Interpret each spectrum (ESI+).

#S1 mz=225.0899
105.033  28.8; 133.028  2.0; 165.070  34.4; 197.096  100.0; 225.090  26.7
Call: The ion is C15H13O2+. Retention time: 274 s.
Peak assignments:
- m/z 105.033 C7H5O+ (loss of C8H8O)
- m/z 165.070 C13H9+ (loss of C2H4O2)
- m/z 197.096 C14H13O+ (loss of CO)
- m/z 225.090 C15H13O2+ precursor

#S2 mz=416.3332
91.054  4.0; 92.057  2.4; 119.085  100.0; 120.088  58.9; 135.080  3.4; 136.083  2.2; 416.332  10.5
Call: Not annotated. Retention time: 268 s.

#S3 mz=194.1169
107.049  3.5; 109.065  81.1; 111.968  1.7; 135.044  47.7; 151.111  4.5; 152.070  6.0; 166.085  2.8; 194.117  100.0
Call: The ion is C11H16NO2+. Retention time: 224 s.
Peak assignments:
- m/z 107.049 C7H7O+ (loss of C4H9NO)
- m/z 109.065 C7H9O+ (loss of C4H7NO)
- m/z 135.044 C8H7O2+ (loss of C3H9N)
- m/z 151.111 C10H15O+ (loss of HNCO)
- m/z 152.070 C8H10NO2+ (loss of C3H6)
- m/z 194.117 C11H16NO2+ precursor

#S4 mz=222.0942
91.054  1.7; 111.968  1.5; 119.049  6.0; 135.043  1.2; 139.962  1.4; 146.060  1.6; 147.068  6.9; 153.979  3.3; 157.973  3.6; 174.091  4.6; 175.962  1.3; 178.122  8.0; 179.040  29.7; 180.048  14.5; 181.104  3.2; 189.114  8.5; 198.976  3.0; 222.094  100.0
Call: C12H16NOS+; most likely C12H15NOS as [M+H]+. No structure assigned. Retention time: 221 s.
Peak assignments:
- m/z 91.054 C7H7+ (loss of C5H9NOS)
- m/z 119.049 C8H7O+ (loss of C4H9NS)
- m/z 146.060 C9H8NO+ (loss of C3H8S)
- m/z 147.068 C9H9NO+•
- m/z 174.091 C11H12NO+ (loss of CH4S)
- m/z 178.122 C11H16NO+ (loss of CS)
- m/z 179.040 C9H9NOS+•
- m/z 180.048 C9H10NOS+ (loss of C3H6)
- m/z 189.114 C12H15NO+•
- m/z 222.094 C12H16NOS+ precursor

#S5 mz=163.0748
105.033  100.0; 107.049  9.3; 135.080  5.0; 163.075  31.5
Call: The ion is C10H11O2+. Retention time: 210 s.
Peak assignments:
- m/z 105.033 C7H5O+ (loss of C3H6O)
- m/z 107.049 C7H7O+ (loss of C3H4O)
- m/z 135.080 C9H11O+ (loss of CO)
- m/z 163.075 C10H11O2+ precursor

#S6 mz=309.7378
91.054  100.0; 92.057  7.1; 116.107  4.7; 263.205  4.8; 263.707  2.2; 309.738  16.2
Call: Not annotated. Retention time: 241 s.

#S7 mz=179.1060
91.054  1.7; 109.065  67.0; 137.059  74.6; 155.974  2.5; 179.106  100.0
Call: The ion is C11H15O2+. Retention time: 222 s.
Peak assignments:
- m/z 109.065 C7H9O+ (loss of C4H6O)
- m/z 137.059 C8H9O2+ (loss of C3H6)
- m/z 179.106 C11H15O2+ precursor

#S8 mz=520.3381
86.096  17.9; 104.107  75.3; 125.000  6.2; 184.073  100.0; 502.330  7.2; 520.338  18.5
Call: LPC 18:2, C26H50NO7P, [M+H]+; lysophosphatidylcholine by its class-specific fragments. Double-bond position and branching are not determined. Retention time: 293 s.
Peak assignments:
- m/z 86.096 C5H12N+
- m/z 104.107 C5H14NO+
- m/z 125.000 C2H6O4P+
- m/z 184.073 C5H15NO4P+
- m/z 502.330 C26H49NO6P+ (loss of H2O)
- m/z 520.338 C26H51NO7P+ precursor

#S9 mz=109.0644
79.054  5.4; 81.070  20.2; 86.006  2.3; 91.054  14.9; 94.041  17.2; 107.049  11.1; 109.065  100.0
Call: C7H9O+; most likely C7H8O as [M+H]+. No structure assigned. Class: Phenols. Retention time: 258 s.
Peak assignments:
- m/z 79.054 C6H7+ (loss of CH2O)
- m/z 81.070 C6H9+ (loss of CO)
- m/z 91.054 C7H7+ (loss of H2O)
- m/z 94.041 C6H6O+•
- m/z 109.065 C7H9O+ precursor
Possible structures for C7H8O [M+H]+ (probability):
- 33% O-Cresol, Cc1ccccc1O
- 6% p-cresol, Cc1ccc(O)cc1
- 4% Cc1cccc(O)c1
- 57% not listed

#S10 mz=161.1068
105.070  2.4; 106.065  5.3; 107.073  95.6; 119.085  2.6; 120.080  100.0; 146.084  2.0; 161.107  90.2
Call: The ion is C10H13N2+. Class: Organonitrogen compounds. Retention time: 215 s.
Peak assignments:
- m/z 106.065 C7H8N+ (loss of C3H5N)
- m/z 107.073 C7H9N+•
- m/z 120.080 C8H10N+ (loss of C2H3N)
- m/z 161.107 C10H13N2+ precursor

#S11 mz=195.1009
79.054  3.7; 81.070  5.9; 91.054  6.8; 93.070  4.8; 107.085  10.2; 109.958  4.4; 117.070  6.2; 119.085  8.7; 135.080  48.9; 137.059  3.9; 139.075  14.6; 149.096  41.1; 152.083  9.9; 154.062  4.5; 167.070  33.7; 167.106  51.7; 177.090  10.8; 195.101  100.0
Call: C11H15O3+; most likely C11H14O3 as [M+H]+. No structure assigned. Retention time: 209 s.
Peak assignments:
- m/z 79.054 C6H7+ (loss of C5H8O3)
- m/z 81.070 C6H9+ (loss of C5H6O3)
- m/z 91.054 C7H7+ (loss of C4H8O3)
- m/z 93.070 C7H9+ (loss of C4H6O3)
- m/z 107.085 C8H11+ (loss of C3H4O3)
- m/z 117.070 C9H9+ (loss of C2H6O3)
- m/z 119.085 C9H11+ (loss of C2H4O3)
- m/z 135.080 C9H11O+ (loss of C2H4O2)
- m/z 137.059 C8H9O2+ (loss of C3H6O)
- m/z 139.075 C8H11O2+ (loss of C3H4O)
- m/z 149.096 C10H13O+ (loss of CH2O2)
- m/z 152.083 C9H12O2+•
- m/z 167.070 C9H11O3+ (loss of C2H4)
- m/z 167.106 C10H15O2+ (loss of CO)
- m/z 177.090 C11H13O2+ (loss of H2O)
- m/z 195.101 C11H15O3+ precursor

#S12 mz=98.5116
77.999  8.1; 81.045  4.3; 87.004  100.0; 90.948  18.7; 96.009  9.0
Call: Unknown. Retention time: 239 s.

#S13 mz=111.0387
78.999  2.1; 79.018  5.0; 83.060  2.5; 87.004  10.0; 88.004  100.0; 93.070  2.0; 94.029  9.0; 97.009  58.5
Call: Unknown. Retention time: 233 s.

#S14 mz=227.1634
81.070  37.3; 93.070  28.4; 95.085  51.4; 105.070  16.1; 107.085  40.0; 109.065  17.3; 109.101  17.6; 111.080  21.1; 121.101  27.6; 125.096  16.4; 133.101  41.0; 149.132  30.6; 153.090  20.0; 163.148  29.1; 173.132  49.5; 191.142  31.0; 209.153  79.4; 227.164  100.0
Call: The ion is C13H23O3+. Retention time: 223 s.
Peak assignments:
- m/z 81.070 C6H9+ (loss of C7H14O3)
- m/z 93.070 C7H9+ (loss of C6H14O3)
- m/z 95.085 C7H11+ (loss of C6H12O3)
- m/z 105.070 C8H9+ (loss of C5H14O3)
- m/z 107.085 C8H11+ (loss of C5H12O3)
- m/z 109.065 C7H9O+ (loss of C6H14O2)
- m/z 109.101 C8H13+ (loss of C5H10O3)
- m/z 111.080 C7H11O+ (loss of C6H12O2)
- m/z 121.101 C9H13+ (loss of C4H10O3)
- m/z 125.096 C8H13O+ (loss of C5H10O2)
- m/z 133.101 C10H13+ (loss of C3H10O3)
- m/z 149.132 C11H17+ (loss of C2H6O3)
- m/z 153.090 C9H13O2+ (loss of C4H10O)
- m/z 163.148 C12H19+ (loss of CH2O2 + H2O)
- m/z 173.132 C13H17+ (loss of 3 H2O)
- m/z 191.142 C13H19O+ (loss of 2 H2O)
- m/z 209.153 C13H21O2+ (loss of H2O)
- m/z 227.164 C13H23O3+ precursor

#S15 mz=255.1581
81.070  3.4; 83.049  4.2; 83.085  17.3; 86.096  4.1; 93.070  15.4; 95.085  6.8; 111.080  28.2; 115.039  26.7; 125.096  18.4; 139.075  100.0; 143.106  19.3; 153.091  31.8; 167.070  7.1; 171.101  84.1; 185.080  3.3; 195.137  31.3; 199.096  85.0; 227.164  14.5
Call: The ion is C14H23O4+. Retention time: 227 s.
Peak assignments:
- m/z 83.049 C5H7O+ (loss of C9H16O3)
- m/z 83.085 C6H11+ (loss of C8H12O4)
- m/z 93.070 C7H9+ (loss of C7H14O4)
- m/z 95.085 C7H11+ (loss of C7H12O4)
- m/z 111.080 C7H11O+ (loss of C7H12O3)
- m/z 115.039 C5H7O3+ (loss of C9H16O)
- m/z 125.096 C8H13O+ (loss of C6H10O3)
- m/z 139.075 C8H11O2+ (loss of C6H12O2)
- m/z 143.106 C8H15O2+ (loss of C6H8O2)
- m/z 153.091 C9H13O2+ (loss of C5H10O2)
- m/z 167.070 C9H11O3+ (loss of C5H12O)
- m/z 171.101 C9H15O3+ (loss of C5H8O)
- m/z 195.137 C12H19O2+ (loss of C2H4O2)
- m/z 199.096 C10H15O4+ (loss of C4H8)
- m/z 227.164 C13H23O3+ (loss of CO)

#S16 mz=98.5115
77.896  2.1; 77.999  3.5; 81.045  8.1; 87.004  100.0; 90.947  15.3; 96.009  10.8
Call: No confident match or formula. Retention time: 275 s.

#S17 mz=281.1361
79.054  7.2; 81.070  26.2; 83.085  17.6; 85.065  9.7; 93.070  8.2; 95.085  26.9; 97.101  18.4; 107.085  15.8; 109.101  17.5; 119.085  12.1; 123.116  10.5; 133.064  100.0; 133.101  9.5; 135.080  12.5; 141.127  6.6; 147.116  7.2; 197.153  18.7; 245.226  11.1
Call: The ion is C15H21O5+. Retention time: 289 s.
Peak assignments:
- m/z 79.054 C6H7+
- m/z 81.070 C6H9+
- m/z 83.085 C6H11+ (loss of C9H10O5)
- m/z 85.065 C5H9O+ (loss of C10H12O4)
- m/z 93.070 C7H9+ (loss of C8H12O5)
- m/z 95.085 C7H11+ (loss of C8H10O5)
- m/z 97.101 C7H13+ (loss of C8H8O5)
- m/z 107.085 C8H11+ (loss of C7H10O5)
- m/z 109.101 C8H13+ (loss of C7H8O5)
- m/z 119.085 C9H11+ (loss of C6H10O5)
- m/z 123.116 C9H15+ (loss of C6H6O5)
- m/z 133.064 C9H9O+ (loss of C6H12O4)
- m/z 133.101 C10H13+ (loss of C5H8O5)
- m/z 135.080 C9H11O+ (loss of C6H10O4)
- m/z 141.127 C9H17O+ (loss of C6H4O4)
- m/z 147.116 C11H15+ (loss of C4H6O5)
- m/z 197.153 C12H21O2+ (loss of C3O3)

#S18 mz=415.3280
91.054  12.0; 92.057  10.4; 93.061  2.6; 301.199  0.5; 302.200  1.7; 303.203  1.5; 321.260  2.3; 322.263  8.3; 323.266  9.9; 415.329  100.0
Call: Not annotated. Retention time: 248 s.

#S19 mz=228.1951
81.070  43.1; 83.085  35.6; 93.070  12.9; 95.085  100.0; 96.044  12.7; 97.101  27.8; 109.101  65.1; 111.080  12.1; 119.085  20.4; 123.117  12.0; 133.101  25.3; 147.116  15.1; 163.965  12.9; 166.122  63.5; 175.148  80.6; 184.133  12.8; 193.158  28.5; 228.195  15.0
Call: The ion is C13H26NO2+. Retention time: 221 s.
Peak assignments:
- m/z 81.070 C6H9+ (loss of C7H17NO2)
- m/z 83.085 C6H11+ (loss of C7H15NO2)
- m/z 93.070 C7H9+ (loss of C6H17NO2)
- m/z 95.085 C7H11+ (loss of C6H15NO2)
- m/z 96.044 C5H6NO+ (loss of C8H20O)
- m/z 97.101 C7H13+ (loss of C6H13NO2)
- m/z 109.101 C8H13+ (loss of C5H13NO2)
- m/z 111.080 C7H11O+ (loss of C6H15NO)
- m/z 119.085 C9H11+ (loss of C4H15NO2)
- m/z 123.117 C9H15+ (loss of C4H11NO2)
- m/z 133.101 C10H13+ (loss of C3H13NO2)
- m/z 147.116 C11H15+ (loss of C2H11NO2)
- m/z 166.122 C10H16NO+ (loss of C3H10O)
- m/z 175.148 C13H19+ (loss of 2 H2O + NH3)
- m/z 184.133 C10H18NO2+ (loss of C3H8)
- m/z 193.158 C13H21O+ (loss of H2O + NH3)
- m/z 228.195 C13H26NO2+ precursor

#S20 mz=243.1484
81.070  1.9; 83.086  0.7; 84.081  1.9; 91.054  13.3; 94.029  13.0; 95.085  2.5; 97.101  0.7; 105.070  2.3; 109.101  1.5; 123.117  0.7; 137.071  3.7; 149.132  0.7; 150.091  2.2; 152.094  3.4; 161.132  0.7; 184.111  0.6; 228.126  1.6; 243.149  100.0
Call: C15H19N2O+; most likely C15H18N2O as [M+H]+. No structure assigned. Retention time: 209 s.
Peak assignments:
- m/z 81.070 C6H9+ (loss of C9H10N2O)
- m/z 83.086 C6H11+ (loss of C9H8N2O)
- m/z 84.081 C5H10N+ (loss of C10H9NO)
- m/z 91.054 C7H7+ (loss of C8H12N2O)
- m/z 94.029 C5H4NO+ (loss of C10H15N)
- m/z 95.085 C7H11+ (loss of C8H8N2O)
- m/z 97.101 C7H13+ (loss of C8H6N2O)
- m/z 105.070 C8H9+ (loss of C7H10N2O)
- m/z 109.101 C8H13+ (loss of C7H6N2O)
- m/z 123.117 C9H15+ (loss of C6H4N2O)
- m/z 137.071 C7H9N2O+ (loss of C8H10)
- m/z 149.132 C11H17+ (loss of C4H2N2O)
- m/z 150.091 C9H12NO+ (loss of C6H7N)
- m/z 152.094 C8H12N2O+•
- m/z 161.132 C12H17+ (loss of C3H2N2O)
- m/z 184.111 C13H14N+ (loss of C2H5NO)
- m/z 228.126 C14H16N2O+•
- m/z 243.149 C15H19N2O+ precursor
Possible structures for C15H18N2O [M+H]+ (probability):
- 13% CC(C)C=C1N=C(CCc2ccccc2)NC1=O (in silico)
- 87% not listed

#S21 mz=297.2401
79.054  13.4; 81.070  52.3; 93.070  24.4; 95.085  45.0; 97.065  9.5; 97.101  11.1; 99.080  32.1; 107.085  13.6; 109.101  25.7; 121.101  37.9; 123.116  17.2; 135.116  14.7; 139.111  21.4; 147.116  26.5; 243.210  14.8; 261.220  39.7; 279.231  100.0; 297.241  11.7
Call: The ion is C18H33O3+. Retention time: 274 s.
Peak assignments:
- m/z 79.054 C6H7+
- m/z 81.070 C6H9+
- m/z 93.070 C7H9+
- m/z 95.085 C7H11+
- m/z 97.065 C6H9O+
- m/z 97.101 C7H13+
- m/z 99.080 C6H11O+ (loss of C12H22O2)
- m/z 107.085 C8H11+ (loss of C10H22O3)
- m/z 109.101 C8H13+ (loss of C10H20O3)
- m/z 121.101 C9H13+ (loss of C9H20O3)
- m/z 123.116 C9H15+ (loss of C9H18O3)
- m/z 135.116 C10H15+ (loss of C8H18O3)
- m/z 139.111 C9H15O+ (loss of C9H18O2)
- m/z 147.116 C11H15+ (loss of C7H18O3)
- m/z 243.210 C18H27+ (loss of 3 H2O)
- m/z 261.220 C18H29O+ (loss of 2 H2O)
- m/z 279.231 C18H31O2+ (loss of H2O)
- m/z 297.241 C18H33O3+ precursor

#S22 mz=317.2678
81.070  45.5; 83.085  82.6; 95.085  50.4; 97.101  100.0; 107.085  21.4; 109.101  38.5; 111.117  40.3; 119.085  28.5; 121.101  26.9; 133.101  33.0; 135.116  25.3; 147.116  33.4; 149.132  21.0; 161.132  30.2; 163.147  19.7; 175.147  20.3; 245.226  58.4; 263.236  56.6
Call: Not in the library, but it fragments like 8-hydroxy-8-(3-octyloxiran-2-yl)octanoic acid (CCCCCCCCC1OC1C(O)CCCCCCC(=O)O) offset by +2.0157 = +H2. Formula C18H36O4, [M+H]+. The scaffold is a hypothesis. Retention time: 260 s.
Peak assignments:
- m/z 81.070 C6H9+
- m/z 83.085 C6H11+
- m/z 95.085 C7H11+
- m/z 97.101 C7H13+
- m/z 107.085 C8H11+
- m/z 109.101 C8H13+
- m/z 111.117 C8H15+
- m/z 119.085 C9H11+ (loss of C9H26O4)
- m/z 121.101 C9H13+ (loss of C9H24O4)
- m/z 133.101 C10H13+ (loss of C8H24O4)
- m/z 135.116 C10H15+ (loss of C8H22O4)
- m/z 147.116 C11H15+ (loss of C7H22O4)
- m/z 149.132 C11H17+ (loss of C7H20O4)
- m/z 161.132 C12H17+ (loss of C6H20O4)
- m/z 163.147 C12H19+ (loss of C6H18O4)
- m/z 245.226 C18H29+ (loss of H8O4)
- m/z 263.236 C18H31O+ (loss of 3 H2O)

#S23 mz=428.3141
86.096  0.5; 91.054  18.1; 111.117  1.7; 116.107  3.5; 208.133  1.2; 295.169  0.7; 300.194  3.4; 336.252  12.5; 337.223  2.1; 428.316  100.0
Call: The ion is C27H42NO3+. Class: Benzene and substituted derivatives. Retention time: 231 s.
Peak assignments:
- m/z 91.054 C7H7+
- m/z 111.117 C8H15+
- m/z 116.107 C6H14NO+
- m/z 208.133 C12H18NO2+
- m/z 300.194 C19H26NO2+ (loss of C8H16O)
- m/z 336.252 C20H34NO3+ (loss of C7H8)
- m/z 428.316 C27H42NO3+ precursor

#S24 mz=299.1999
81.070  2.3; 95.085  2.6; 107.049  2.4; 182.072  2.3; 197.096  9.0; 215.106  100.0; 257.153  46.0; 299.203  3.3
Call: Ion formula probably C20H27O2+. Retention time: 293 s.
Peak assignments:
- m/z 197.096 C14H13O+ (loss of C6H14O)
- m/z 215.106 C14H15O2+ (loss of C6H12)
- m/z 257.153 C17H21O2+ (loss of C3H6)
- m/z 299.203 C20H27O2+ precursor

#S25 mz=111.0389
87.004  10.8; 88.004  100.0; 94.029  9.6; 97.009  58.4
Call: Unassigned. Retention time: 292 s.

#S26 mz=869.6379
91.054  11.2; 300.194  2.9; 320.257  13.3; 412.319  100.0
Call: No annotation. Retention time: 259 s.

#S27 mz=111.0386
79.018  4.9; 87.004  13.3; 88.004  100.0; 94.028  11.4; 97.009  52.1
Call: No annotation. Retention time: 280 s.

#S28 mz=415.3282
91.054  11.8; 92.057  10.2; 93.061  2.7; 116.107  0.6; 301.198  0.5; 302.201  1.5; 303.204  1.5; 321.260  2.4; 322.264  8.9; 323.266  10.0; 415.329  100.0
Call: Not annotated. Retention time: 253 s.

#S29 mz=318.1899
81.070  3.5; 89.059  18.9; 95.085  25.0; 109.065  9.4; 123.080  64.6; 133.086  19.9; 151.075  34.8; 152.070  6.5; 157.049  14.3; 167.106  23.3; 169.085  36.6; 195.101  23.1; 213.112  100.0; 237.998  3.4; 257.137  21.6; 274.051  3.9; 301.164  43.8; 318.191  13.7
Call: C15H28NO6+; most likely C15H24O6 as [M+NH4]+. No structure assigned. Retention time: 217 s.
Peak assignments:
- m/z 89.059 C4H9O2+
- m/z 95.085 C7H11+
- m/z 109.065 C7H9O+
- m/z 123.080 C8H11O+ (loss of C7H17NO5)
- m/z 133.086 C6H13O3+ (loss of C9H15NO3)
- m/z 151.075 C9H11O2+ (loss of C6H17NO4)
- m/z 152.070 C8H10NO2+ (loss of C7H18O4)
- m/z 157.049 C7H9O4+ (loss of C8H19NO2)
- m/z 167.106 C10H15O2+ (loss of C5H13NO4)
- m/z 169.085 C9H13O3+ (loss of C6H15NO3)
- m/z 213.112 C11H17O4+ (loss of C4H11NO2)
- m/z 257.137 C13H21O5+ (loss of C2H7NO)
- m/z 301.164 C15H25O6+ (loss of NH3)
- m/z 318.191 C15H28NO6+ precursor

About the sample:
Source: Homo sapiens
Instrument: Q Exactive
Extract: methanol-water (1:1)
Material: tooth powder
Clinical group: no disease reported
Method: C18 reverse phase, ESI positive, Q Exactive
Data set: phase2 1000 teeth
Tags: Teeth, Stains
Accession: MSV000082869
